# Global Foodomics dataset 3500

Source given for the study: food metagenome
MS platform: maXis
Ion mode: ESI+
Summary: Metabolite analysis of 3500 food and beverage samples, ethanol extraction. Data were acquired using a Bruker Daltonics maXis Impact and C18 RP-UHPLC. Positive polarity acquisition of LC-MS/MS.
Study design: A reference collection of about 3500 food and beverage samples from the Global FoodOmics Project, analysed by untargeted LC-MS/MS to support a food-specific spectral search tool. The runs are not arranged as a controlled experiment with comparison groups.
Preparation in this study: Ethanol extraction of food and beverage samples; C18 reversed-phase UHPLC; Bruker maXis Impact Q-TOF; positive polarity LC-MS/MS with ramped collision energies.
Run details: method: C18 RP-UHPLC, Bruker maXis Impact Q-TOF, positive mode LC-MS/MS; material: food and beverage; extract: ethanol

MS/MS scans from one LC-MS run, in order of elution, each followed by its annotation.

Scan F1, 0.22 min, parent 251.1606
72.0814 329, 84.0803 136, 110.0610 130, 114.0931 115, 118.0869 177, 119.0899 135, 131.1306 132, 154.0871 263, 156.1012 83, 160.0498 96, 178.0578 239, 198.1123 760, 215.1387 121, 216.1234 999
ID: Assigned ions: 216.1234 C10H18NO4+, 198.1123 C10H16NO3+, 154.0871 C8H12NO2+, 72.0814 C4H10N+. Ion C10H23N2O5+, likely [M+H]+ of C10H22N2O5; structure open. Confidence 0.95.
Structure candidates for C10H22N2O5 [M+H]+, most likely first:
  10% NCCCCNCC(=O)C(O)C(O)C(O)CO (in silico)
  6% NCCCCNCC1(O)OCC(O)C(O)C1O (in silico)
  4% NCCCCNC(C=O)C(O)C(O)C(O)CO (in silico)
  80% other

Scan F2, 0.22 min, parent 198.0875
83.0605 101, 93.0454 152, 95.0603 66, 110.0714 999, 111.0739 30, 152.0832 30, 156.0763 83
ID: Peaks explained: 110.0714 C5H8N3+, 93.0454 C5H5N2+, 83.0605 C4H7N2+. [M+H]+ of N-Acetylhistidine (C8H11N3O3); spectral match. CC(=O)NC(Cc1cnc[nH]1)C(=O)O

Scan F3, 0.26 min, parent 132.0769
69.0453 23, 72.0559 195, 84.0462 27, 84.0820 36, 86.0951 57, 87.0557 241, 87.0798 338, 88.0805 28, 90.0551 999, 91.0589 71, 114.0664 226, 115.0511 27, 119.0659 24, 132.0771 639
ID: Peaks explained: 114.0664 C4H8N3O+, 90.0551 C3H8NO2+, 87.0557 C3H7N2O+, 69.0453 C3H5N2+. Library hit: Creatine; C4H9N3O2; [M+H]+; CN(CC(=O)O)C(=N)N.

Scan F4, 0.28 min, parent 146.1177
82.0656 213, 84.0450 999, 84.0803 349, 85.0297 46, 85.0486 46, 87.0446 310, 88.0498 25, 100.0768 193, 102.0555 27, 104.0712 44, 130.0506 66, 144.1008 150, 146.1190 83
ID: Fragment formulas: 87.0446 C4H7O2+, 84.0803 C5H10N+, 84.0450 C4H6NO+, 82.0656 C5H8N+. The ion is C7H16NO2+. Confidence 0.99.

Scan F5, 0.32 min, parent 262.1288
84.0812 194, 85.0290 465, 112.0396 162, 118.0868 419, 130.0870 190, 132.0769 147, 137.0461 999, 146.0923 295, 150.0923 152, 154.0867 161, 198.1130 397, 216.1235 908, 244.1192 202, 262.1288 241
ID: Fragment formulas: 216.1235 C10H18NO4+, 198.1130 C10H16NO3+, 118.0868 C5H12NO2+, 85.0290 C4H5O2+. acylcarnitine; CAR 4:1;O2; C11H19NO6; [M+H]+.
